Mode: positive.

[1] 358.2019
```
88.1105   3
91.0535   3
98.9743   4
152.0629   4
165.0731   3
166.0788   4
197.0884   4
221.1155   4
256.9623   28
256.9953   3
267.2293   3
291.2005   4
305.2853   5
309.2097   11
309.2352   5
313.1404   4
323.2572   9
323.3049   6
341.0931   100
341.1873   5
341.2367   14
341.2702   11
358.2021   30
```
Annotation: Unknown. It comes off at 1.0 min.

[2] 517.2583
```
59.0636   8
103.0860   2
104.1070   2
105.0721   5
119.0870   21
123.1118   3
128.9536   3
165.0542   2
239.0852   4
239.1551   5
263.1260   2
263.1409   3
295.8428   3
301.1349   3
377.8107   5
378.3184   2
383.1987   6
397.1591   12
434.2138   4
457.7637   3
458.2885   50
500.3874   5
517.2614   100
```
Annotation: No confident match or formula. It comes off at 1.9 min.

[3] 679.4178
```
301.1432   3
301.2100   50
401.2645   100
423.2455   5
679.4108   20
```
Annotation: Unassigned. It comes off at 2.2 min.

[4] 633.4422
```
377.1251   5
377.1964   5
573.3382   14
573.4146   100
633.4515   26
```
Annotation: Not annotated. It comes off at 2.3 min.

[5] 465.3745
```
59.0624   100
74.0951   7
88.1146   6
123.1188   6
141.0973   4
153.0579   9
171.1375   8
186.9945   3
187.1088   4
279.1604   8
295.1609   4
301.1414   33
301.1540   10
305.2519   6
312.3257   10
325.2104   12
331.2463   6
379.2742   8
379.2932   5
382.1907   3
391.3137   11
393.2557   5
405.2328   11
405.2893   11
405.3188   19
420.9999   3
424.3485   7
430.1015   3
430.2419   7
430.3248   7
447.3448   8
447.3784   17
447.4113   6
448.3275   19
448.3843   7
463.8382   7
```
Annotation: Unknown. It comes off at 2.8 min.

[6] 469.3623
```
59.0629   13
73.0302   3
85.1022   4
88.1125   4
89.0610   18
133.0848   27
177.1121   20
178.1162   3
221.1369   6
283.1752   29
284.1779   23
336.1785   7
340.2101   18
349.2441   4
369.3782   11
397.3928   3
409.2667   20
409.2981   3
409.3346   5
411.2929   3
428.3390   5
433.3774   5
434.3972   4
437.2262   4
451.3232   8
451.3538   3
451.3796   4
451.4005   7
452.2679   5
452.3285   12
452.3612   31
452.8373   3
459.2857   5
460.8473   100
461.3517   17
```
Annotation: No confident match or formula. It comes off at 3.0 min.

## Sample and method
Source: Mus musculus
Sample: material: macrophages; treatment: adipocyte conditioned medium, palmitate + oleate; genotype: wild type; method: QTOF positive mode
Study: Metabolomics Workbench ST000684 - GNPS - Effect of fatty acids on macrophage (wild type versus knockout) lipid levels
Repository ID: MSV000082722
